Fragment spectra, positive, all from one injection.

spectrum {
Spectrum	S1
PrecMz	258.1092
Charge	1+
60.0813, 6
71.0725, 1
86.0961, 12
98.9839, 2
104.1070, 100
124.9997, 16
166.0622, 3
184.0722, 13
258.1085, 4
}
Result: Unknown.

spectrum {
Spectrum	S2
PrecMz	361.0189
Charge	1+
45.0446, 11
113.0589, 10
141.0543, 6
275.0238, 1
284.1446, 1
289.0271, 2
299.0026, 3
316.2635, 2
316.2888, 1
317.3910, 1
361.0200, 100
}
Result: No annotation.

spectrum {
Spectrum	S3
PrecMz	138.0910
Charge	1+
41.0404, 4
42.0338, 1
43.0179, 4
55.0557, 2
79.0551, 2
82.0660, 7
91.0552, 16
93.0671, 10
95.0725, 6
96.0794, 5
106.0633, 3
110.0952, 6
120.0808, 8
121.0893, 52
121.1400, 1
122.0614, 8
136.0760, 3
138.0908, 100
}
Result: Composition C8H12NO+; not identified further.
Chance of each structure: 1-hydroxy-3,4,5-trimethylpyridin-1-ium, Cc1c[n+](O)cc(C)c1C as [M]+: 0.19; 1-hydroxy-2,4,5-trimethylpyridin-1-ium, Cc1cc(C)[n+](O)cc1C as [M]+: 0.09; N-(4,4-dimethylcyclohexa-2,5-dien-1-ylidene)hydroxylamine, CC1(C)C=CC(=NO)C=C1 as [M+H]+: 0.04; none of these: 0.68

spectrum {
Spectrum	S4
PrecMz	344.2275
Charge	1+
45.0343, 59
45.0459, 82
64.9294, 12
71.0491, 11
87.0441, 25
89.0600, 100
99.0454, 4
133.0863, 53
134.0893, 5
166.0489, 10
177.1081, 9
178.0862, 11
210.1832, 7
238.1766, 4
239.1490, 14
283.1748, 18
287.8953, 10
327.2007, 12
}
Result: heptaethylene glycol, OCCOCCOCCOCCOCCOCCOCCO; C14H30O8, [M+NH4]+. No standard was run. Likely class: Organooxygen compounds.
Chance of each structure for C14H30O8 [M+NH4]+: heptaethylene glycol, OCCOCCOCCOCCOCCOCCOCCO: 0.93; none of these: 0.07

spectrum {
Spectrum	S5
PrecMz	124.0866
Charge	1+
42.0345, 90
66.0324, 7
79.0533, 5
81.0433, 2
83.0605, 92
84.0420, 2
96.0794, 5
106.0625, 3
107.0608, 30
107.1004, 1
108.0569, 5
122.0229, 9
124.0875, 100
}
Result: Composition C6H10N3+; not identified further.

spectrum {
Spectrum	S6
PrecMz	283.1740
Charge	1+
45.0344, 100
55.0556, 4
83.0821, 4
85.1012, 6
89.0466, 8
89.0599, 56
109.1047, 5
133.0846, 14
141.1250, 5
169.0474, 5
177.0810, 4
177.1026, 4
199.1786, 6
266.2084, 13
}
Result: Hexaethylene glycol, OCCOCCOCCOCCOCCOCCO; C12H26O7, [M+H]+. No standard was run. Likely class: Organooxygen compounds.
Chance of each structure for C12H26O7 [M+H]+: Hexaethylene glycol, OCCOCCOCCOCCOCCOCCO: 0.92; none of these: 0.08

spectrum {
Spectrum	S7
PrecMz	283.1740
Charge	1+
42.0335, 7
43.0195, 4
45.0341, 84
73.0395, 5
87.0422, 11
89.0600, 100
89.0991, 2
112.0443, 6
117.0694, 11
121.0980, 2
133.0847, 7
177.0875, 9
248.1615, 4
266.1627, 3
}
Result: Hexaethylene glycol, OCCOCCOCCOCCOCCOCCO; C12H26O7, [M+H]+. No standard was run. Likely class: Organooxygen compounds.
Chance of each structure for C12H26O7 [M+H]+: Hexaethylene glycol, OCCOCCOCCOCCOCCOCCO: 0.94; none of these: 0.06

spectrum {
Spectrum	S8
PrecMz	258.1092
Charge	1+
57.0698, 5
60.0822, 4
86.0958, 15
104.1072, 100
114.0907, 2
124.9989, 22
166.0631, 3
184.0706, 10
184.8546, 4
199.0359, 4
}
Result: Neutral formula C8H20NO6P ([M+H]+); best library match Glycero-3-phosphocholine, SMILES C[N+](C)(C)CCOP(=O)([O-])OCC(O)CO. A positional isomer or stereoisomer could give the same spectrum. Class: Glycerophospholipids. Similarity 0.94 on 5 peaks.

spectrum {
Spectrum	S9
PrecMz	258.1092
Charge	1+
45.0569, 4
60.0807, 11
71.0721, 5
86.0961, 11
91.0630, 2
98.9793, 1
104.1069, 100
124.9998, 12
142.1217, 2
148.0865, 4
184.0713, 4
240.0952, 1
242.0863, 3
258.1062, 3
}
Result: Unassigned.

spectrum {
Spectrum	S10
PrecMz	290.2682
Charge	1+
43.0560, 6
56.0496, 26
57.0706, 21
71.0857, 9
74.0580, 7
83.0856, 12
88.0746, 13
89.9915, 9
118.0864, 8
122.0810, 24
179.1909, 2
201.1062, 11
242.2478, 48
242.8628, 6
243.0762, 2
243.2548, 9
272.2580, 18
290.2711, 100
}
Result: Unassigned.

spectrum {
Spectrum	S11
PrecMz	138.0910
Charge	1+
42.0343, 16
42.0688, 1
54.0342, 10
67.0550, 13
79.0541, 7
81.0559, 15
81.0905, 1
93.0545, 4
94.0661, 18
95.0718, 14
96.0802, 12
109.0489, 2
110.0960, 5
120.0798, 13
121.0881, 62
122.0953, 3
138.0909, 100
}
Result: Likely formula C8H11NO ([M+H]+, ion C8H12NO+).
Chance of each structure: 2,4,6-Trimethylpyridine 1-oxide, Cc1cc(C)[n+]([O-])c(C)c1 as [M+H]+: 0.25; 1-hydroxy-2,4,5-trimethylpyridin-1-ium, Cc1cc(C)[n+](O)cc1C as [M]+: 0.13; 1-hydroxy-2,3,6-trimethylpyridin-1-ium, Cc1ccc(C)[n+](O)c1C as [M]+: 0.09; 1-hydroxy-2,3,4-trimethylpyridin-1-ium, Cc1cc[n+](O)c(C)c1C as [M]+: 0.07; 2,3,5-trimethyl-1-oxidopyridin-1-ium, Cc1cc(C)c(C)[n+]([O-])c1 as [M+H]+: 0.04; none of these: 0.42

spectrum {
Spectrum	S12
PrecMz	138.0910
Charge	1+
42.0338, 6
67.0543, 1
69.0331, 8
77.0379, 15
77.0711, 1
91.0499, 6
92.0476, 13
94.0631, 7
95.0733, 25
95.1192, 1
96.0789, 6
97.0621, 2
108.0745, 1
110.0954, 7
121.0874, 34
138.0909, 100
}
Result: Composition C8H12NO+; not identified further.
Chance of each structure for C8H12NO [M]+: 1-hydroxy-3,4,5-trimethylpyridin-1-ium, Cc1c[n+](O)cc(C)c1C: 0.16; 1-hydroxy-2,3,6-trimethylpyridin-1-ium, Cc1ccc(C)[n+](O)c1C: 0.14; 1-hydroxy-2,4,6-trimethylpyridin-1-ium, Cc1cc(C)[n+](O)c(C)c1: 0.09; 1-hydroxy-2,3,4-trimethylpyridin-1-ium, Cc1cc[n+](O)c(C)c1C: 0.09; none of these: 0.52

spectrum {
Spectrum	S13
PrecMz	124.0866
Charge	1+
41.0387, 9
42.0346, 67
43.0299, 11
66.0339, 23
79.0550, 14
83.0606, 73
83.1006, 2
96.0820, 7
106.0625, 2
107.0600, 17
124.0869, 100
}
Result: Composition C6H10N3+; not identified further.

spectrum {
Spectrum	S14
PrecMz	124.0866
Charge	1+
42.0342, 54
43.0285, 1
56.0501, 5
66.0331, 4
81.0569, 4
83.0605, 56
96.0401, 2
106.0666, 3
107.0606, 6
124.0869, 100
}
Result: Composition C6H10N3+; not identified further.

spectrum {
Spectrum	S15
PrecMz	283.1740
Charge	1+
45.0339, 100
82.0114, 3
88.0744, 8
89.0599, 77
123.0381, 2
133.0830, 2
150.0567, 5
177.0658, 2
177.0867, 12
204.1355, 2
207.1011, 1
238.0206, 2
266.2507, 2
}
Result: Hexaethylene glycol, OCCOCCOCCOCCOCCOCCO; C12H26O7, [M+H]+. No standard was run. Likely class: Organooxygen compounds.
Chance of each structure for C12H26O7 [M+H]+: Hexaethylene glycol, OCCOCCOCCOCCOCCOCCO: 0.95; none of these: 0.05

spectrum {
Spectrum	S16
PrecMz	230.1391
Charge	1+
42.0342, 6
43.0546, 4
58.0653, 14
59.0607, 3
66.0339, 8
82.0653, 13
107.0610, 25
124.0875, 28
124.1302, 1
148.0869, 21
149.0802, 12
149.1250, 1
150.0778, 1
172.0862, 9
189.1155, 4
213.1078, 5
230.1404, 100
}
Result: Composition C12H16N5+; not identified further. Likely class: Diazines.

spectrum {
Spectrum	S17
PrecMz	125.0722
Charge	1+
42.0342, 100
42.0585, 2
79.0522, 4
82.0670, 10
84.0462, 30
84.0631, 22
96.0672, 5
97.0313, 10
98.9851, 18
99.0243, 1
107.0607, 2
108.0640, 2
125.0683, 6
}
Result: No annotation.

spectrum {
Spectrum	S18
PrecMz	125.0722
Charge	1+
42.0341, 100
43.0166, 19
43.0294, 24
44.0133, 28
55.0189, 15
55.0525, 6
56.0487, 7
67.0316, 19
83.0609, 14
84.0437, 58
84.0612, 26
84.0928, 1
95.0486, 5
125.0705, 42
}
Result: Composition C6H9N2O+; not identified further.

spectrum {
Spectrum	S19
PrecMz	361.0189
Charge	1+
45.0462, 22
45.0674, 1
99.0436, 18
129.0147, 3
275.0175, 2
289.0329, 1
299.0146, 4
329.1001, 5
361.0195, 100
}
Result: Unknown.

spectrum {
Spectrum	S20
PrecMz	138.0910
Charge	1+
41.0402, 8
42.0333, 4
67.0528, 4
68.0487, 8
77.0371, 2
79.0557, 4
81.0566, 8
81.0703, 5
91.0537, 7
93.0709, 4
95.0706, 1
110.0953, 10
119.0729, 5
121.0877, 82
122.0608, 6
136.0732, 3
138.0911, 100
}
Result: Composition C8H12NO+; not identified further.
Chance of each structure: 1-hydroxy-2,3,4-trimethylpyridin-1-ium, Cc1cc[n+](O)c(C)c1C as [M]+: 0.14; 1-hydroxy-2,3,6-trimethylpyridin-1-ium, Cc1ccc(C)[n+](O)c1C as [M]+: 0.11; 1-hydroxy-2,4,6-trimethylpyridin-1-ium, Cc1cc(C)[n+](O)c(C)c1 as [M]+: 0.10; 1-hydroxy-3,4,5-trimethylpyridin-1-ium, Cc1c[n+](O)cc(C)c1C as [M]+: 0.09; 2,4,5-trimethyl-1-oxidopyridin-1-ium, Cc1cc(C)[n+]([O-])cc1C as [M+H]+: 0.04; none of these: 0.52

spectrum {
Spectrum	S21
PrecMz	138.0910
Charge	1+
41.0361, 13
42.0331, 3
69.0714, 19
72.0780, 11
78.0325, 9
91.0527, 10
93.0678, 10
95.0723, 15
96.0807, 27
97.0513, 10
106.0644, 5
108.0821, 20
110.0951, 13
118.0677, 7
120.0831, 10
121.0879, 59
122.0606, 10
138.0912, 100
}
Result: Composition C8H12NO+; not identified further.

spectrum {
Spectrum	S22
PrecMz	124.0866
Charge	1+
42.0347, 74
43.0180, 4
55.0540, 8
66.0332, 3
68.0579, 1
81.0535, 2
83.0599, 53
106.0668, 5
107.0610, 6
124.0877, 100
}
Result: Composition C6H10N3+; not identified further.

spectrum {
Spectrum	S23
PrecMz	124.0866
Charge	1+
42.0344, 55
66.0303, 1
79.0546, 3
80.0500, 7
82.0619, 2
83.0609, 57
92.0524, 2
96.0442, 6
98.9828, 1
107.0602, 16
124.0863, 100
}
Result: Composition C6H10N3+; not identified further.

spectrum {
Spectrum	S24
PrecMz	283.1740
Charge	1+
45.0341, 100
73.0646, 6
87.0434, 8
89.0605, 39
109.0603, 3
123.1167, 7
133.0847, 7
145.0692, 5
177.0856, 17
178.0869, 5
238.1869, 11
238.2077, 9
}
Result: Hexaethylene glycol, OCCOCCOCCOCCOCCOCCO; C12H26O7, [M+H]+. No standard was run. Likely class: Organooxygen compounds.
Chance of each structure for C12H26O7 [M+H]+: Hexaethylene glycol, OCCOCCOCCOCCOCCOCCO: 0.93; none of these: 0.07

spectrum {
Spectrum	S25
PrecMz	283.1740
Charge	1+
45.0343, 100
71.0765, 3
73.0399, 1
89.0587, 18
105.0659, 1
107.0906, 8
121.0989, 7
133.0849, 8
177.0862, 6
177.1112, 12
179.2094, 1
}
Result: Hexaethylene glycol, OCCOCCOCCOCCOCCOCCO; C12H26O7, [M+H]+. No standard was run. Likely class: Organooxygen compounds.
Chance of each structure for C12H26O7 [M+H]+: Hexaethylene glycol, OCCOCCOCCOCCOCCOCCO: 0.94; none of these: 0.06

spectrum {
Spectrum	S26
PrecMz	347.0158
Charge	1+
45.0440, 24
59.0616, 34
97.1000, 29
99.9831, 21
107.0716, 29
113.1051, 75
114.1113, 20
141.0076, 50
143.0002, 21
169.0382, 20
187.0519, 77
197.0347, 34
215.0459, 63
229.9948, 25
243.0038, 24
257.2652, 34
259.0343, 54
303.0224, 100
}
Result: No annotation.

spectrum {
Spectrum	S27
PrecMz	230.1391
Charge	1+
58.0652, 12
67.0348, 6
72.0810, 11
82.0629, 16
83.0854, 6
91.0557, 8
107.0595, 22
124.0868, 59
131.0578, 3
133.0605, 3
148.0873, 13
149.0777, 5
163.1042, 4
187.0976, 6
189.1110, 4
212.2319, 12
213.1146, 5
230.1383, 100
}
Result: Composition C12H16N5+; not identified further. Likely class: Diazines.

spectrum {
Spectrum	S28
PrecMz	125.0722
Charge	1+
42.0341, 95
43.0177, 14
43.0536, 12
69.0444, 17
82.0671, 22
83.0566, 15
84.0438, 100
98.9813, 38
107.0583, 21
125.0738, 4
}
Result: Composition C6H9N2O+; not identified further.

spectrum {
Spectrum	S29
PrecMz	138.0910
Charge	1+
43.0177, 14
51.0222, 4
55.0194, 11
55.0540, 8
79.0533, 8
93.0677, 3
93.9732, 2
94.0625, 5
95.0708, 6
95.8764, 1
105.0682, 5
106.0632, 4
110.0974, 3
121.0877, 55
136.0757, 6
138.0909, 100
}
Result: Composition C8H12NO+; not identified further.
Chance of each structure: 2,4,6-Trimethylpyridine 1-oxide, Cc1cc(C)[n+]([O-])c(C)c1 as [M+H]+: 0.11; 1-hydroxy-3,4,5-trimethylpyridin-1-ium, Cc1c[n+](O)cc(C)c1C as [M]+: 0.10; 1-hydroxy-2,3,6-trimethylpyridin-1-ium, Cc1ccc(C)[n+](O)c1C as [M]+: 0.09; 1-hydroxy-2,3,4-trimethylpyridin-1-ium, Cc1cc[n+](O)c(C)c1C as [M]+: 0.05; none of these: 0.65

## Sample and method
Species: Homo sapiens
Instrument: 6545 Q-TOF LC/MS
Study: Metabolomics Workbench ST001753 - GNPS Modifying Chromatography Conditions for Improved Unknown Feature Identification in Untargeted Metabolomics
Tags: GNPS
MassIVE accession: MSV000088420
